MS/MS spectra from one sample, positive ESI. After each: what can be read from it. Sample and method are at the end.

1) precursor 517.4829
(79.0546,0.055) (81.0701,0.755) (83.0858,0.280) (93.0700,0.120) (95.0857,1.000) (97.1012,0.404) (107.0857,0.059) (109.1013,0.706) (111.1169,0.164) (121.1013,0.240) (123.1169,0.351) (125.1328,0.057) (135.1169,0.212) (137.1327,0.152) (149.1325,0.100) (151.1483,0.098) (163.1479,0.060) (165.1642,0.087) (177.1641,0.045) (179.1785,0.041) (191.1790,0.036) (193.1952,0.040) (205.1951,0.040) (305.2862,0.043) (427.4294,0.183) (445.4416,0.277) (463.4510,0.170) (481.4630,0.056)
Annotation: Likely formula C31H64O5 ([M+H]+, ion C31H65O5+). Likely class: Fatty Acyls. Confidence 0.97. Retention 8.7 min.

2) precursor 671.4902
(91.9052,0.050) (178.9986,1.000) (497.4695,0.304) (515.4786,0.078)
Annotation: Not annotated. Retention 8.8 min.

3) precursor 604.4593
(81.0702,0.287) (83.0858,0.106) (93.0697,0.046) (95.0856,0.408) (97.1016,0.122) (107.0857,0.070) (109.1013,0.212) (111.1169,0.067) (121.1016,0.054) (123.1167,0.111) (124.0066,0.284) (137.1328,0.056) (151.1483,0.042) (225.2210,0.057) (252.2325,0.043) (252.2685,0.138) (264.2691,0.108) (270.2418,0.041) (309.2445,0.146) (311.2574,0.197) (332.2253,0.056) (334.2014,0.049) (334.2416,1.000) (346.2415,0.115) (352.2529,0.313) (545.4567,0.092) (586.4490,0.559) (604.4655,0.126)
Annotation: Likely formula C33H65NO6S ([M+H]+, ion C33H66NO6S+). Confidence 0.90. Retention 8.8 min.
Candidates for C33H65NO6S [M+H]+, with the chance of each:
0.12 CCCCCCCCC=CCCCCC(O)C(=O)NC(CS(=O)(=O)O)C(O)CCCCCCCCCCCCCC
0.88 other

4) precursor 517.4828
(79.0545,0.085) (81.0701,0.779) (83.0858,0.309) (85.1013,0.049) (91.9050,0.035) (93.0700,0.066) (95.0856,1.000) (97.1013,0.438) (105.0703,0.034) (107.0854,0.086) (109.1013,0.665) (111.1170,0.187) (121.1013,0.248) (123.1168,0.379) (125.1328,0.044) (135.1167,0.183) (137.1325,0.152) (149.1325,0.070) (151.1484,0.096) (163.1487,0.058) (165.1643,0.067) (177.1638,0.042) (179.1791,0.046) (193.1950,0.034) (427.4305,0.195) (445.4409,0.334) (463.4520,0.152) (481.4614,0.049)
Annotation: Likely formula C31H64O5 ([M+H]+, ion C31H65O5+). Confidence 0.97. Retention 8.4 min.

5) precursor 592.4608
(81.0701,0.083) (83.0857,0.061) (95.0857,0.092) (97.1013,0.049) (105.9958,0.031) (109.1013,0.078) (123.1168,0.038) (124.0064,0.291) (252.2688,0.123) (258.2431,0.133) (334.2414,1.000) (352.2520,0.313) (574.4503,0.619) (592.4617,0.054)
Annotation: Ion formula C32H66NO6S+; adduct and structure open. Likely class: Fatty Acyls. Confidence 0.99. Retention 8.6 min.

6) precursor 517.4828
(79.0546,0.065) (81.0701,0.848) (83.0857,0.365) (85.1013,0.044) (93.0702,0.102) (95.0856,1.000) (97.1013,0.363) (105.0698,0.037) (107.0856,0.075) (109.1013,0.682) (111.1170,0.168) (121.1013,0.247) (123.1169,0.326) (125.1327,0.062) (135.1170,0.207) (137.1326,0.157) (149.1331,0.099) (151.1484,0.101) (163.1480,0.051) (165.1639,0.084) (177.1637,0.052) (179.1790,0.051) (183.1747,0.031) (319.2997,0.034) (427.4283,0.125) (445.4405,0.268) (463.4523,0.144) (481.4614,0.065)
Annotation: Likely formula C31H64O5 ([M+H]+, ion C31H65O5+). Confidence 0.97. Retention 8.5 min.

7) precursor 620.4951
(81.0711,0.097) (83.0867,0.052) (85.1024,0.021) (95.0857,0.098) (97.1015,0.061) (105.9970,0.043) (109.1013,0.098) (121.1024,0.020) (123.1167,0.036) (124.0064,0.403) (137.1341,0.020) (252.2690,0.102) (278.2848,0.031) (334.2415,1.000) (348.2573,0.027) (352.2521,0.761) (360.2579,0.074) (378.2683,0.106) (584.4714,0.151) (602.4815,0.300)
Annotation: Likely formula C34H69NO6S ([M+H]+, ion C34H70NO6S+). Likely class: Fatty Acyls. Confidence 0.93. Retention 8.9 min.
Candidates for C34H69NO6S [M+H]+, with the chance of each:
0.41 Sulfobacin A, CC(C)CCCCCCCCCCCC(O)CC(=O)NC(CS(=O)(=O)O)C(O)CCCCCCCCCCCC(C)C
0.08 CCCCCCCCCCCCCCCC(O)C(=O)NC(CS(=O)(=O)O)C(O)CCCCCCCCCCCCCC
0.51 other

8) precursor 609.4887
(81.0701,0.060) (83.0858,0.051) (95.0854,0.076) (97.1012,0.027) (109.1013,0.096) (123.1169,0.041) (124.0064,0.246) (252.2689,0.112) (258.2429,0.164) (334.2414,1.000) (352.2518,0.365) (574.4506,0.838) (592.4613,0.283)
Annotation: Likely formula C32H65NO6S ([M+NH4]+, ion C32H69N2O6S+). Confidence 0.99. Retention 8.6 min.
Candidates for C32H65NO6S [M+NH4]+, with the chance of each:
0.18 CC(C)CCCCCCCCCCCC(O)C(CS(=O)(=O)O)NC(=O)C(O)CCCCCCCCCCC(C)C
0.04 CCCCCCCCCCCCCCC(O)C(CS(=O)(=O)O)NC(=O)C(O)CCCCCCCCCCCCC
0.78 other

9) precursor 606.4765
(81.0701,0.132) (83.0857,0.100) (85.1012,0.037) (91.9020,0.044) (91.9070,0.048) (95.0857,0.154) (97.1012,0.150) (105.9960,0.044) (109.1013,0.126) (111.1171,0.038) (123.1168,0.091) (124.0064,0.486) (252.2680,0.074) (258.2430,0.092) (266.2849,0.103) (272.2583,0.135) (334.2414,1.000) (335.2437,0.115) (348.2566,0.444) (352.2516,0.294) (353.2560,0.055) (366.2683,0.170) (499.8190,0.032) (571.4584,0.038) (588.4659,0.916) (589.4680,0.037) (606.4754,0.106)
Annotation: Ion formula probably C33H68NO6S+. Confidence 0.67. Retention 9.0 min.

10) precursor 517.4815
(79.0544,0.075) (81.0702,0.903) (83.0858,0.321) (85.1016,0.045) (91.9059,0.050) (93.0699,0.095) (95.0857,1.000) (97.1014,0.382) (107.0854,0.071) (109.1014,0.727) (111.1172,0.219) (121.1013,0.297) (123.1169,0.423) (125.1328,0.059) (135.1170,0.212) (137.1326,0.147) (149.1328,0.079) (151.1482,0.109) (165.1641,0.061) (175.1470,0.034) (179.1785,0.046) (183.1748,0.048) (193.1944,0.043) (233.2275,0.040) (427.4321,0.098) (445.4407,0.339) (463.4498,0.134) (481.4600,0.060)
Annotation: Likely formula C31H64O5 ([M+H]+, ion C31H65O5+). Likely class: Fatty Acyls. Confidence 0.97. Retention 8.8 min.

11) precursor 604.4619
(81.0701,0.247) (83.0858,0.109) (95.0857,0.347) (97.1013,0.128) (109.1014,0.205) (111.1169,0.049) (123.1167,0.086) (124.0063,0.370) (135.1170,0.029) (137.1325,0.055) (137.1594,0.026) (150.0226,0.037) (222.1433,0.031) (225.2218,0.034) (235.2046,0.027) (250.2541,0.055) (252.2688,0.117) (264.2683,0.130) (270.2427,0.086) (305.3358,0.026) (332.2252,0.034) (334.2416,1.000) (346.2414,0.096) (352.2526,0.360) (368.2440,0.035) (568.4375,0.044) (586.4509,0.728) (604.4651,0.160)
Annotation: Likely formula C33H65NO6S ([M+H]+, ion C33H66NO6S+). Confidence 0.99. Retention 8.7 min.

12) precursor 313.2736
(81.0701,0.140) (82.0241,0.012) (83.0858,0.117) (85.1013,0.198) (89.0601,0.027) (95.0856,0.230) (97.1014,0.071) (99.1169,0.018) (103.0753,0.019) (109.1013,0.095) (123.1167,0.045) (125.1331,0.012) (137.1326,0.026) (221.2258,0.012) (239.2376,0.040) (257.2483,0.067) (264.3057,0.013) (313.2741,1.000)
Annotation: Ion formula C19H37O3+; adduct and structure open. Likely class: Glycerolipids. Possibly formed in the source. Confidence 1.00. Retention 9.1 min.

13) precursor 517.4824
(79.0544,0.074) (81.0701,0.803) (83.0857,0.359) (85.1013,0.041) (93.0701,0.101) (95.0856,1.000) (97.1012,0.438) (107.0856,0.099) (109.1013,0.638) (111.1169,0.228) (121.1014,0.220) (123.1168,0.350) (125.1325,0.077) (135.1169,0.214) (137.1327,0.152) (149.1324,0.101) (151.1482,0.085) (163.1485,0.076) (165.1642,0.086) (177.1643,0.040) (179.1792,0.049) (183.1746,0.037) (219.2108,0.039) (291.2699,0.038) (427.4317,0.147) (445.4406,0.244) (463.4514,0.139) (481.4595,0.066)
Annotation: Likely formula C31H64O5 ([M+H]+, ion C31H65O5+). Likely class: Fatty Acyls. Confidence 0.97. Retention 8.6 min.

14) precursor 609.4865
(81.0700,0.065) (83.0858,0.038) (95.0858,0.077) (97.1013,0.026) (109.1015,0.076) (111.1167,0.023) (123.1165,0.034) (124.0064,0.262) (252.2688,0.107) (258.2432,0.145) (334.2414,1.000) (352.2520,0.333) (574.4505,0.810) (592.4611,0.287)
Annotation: Likely formula C32H65NO6S ([M+NH4]+, ion C32H69N2O6S+). Confidence 0.99. Retention 8.6 min.
Candidates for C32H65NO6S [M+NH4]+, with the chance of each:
0.18 CC(C)CCCCCCCCCCCC(O)C(CS(=O)(=O)O)NC(=O)C(O)CCCCCCCCCCC(C)C
0.04 CCCCCCCCCCCCCCC(O)C(CS(=O)(=O)O)NC(=O)C(O)CCCCCCCCCCCCC
0.78 other

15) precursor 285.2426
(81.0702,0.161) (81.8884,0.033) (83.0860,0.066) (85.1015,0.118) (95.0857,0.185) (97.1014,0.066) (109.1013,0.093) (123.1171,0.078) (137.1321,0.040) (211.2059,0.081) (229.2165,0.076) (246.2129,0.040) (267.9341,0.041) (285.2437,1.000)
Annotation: Ion formula C17H33O3+; adduct and structure open. Confidence 1.00. Retention 8.9 min.

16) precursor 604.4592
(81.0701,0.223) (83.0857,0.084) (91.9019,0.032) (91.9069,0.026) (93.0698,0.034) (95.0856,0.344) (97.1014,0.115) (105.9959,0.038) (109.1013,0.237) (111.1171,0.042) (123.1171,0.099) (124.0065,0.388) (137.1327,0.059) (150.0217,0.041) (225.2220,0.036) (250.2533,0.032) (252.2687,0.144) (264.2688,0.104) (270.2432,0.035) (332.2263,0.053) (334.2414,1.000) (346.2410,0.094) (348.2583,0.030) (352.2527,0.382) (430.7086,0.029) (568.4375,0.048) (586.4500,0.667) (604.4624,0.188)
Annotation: Likely formula C33H65NO6S ([M+H]+, ion C33H66NO6S+). Confidence 0.99. Retention 8.7 min.

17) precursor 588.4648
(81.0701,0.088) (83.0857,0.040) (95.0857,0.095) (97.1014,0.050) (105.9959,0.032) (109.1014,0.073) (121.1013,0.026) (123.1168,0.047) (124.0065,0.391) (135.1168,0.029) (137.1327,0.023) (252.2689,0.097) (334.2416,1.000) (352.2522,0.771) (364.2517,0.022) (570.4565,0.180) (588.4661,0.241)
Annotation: Ion formula C33H66NO5S+; adduct and structure open. Confidence 0.94. Retention 8.9 min.

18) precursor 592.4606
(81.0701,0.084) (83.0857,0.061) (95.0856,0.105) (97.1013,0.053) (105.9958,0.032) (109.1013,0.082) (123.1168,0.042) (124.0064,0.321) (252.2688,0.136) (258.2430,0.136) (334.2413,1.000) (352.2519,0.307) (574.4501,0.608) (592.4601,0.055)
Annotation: Ion formula C32H66NO6S+; adduct and structure open. Confidence 1.00. Retention 8.5 min.

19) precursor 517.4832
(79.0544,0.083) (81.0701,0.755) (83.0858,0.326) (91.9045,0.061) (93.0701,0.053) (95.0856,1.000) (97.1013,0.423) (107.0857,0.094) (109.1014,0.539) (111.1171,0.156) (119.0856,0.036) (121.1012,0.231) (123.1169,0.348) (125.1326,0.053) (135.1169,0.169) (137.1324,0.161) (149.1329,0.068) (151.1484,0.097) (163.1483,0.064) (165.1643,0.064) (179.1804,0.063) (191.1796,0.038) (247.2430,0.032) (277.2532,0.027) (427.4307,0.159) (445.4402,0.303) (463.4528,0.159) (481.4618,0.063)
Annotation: Likely formula C31H64O5 ([M+H]+, ion C31H65O5+). Likely class: Fatty Acyls. Confidence 0.97. Retention 9.0 min.

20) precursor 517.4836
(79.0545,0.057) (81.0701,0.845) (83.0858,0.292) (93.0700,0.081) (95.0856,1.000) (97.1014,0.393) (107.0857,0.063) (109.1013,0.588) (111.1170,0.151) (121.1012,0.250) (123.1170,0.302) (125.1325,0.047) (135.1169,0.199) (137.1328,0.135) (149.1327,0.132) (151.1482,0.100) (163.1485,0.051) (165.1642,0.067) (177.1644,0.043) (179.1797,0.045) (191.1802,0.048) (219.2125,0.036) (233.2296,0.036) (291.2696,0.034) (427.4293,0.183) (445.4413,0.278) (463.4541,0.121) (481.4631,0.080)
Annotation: Likely formula C31H64O5 ([M+H]+, ion C31H65O5+). Confidence 0.97. Retention 8.9 min.

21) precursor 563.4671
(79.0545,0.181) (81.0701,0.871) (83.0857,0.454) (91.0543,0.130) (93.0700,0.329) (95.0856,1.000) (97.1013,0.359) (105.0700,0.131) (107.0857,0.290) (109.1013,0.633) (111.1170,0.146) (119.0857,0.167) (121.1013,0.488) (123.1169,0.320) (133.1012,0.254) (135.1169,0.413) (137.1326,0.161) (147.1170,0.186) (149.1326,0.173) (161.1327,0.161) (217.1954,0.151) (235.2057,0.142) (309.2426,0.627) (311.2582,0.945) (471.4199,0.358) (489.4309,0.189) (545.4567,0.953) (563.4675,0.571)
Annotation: Ion formula C35H63O5+; adduct and structure open. Confidence 1.00. Retention 8.8 min.

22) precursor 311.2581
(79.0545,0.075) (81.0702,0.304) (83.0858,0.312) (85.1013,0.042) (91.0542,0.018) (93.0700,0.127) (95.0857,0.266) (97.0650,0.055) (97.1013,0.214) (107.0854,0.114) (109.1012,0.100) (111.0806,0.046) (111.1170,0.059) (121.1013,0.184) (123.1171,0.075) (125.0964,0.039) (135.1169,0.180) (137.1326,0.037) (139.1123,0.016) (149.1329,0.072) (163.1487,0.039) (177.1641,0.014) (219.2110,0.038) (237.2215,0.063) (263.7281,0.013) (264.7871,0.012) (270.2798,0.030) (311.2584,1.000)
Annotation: Ion formula C19H35O3+; adduct and structure open. Possibly formed in the source. Confidence 1.00. Retention 8.8 min.

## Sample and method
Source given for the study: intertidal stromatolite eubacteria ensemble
Instrument: Q Exactive
Preparation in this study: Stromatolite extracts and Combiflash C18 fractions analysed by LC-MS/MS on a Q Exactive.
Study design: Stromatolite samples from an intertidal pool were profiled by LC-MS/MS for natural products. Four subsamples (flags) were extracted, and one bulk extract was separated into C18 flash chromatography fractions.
Sample metadata: setting: intertidal pool
Title: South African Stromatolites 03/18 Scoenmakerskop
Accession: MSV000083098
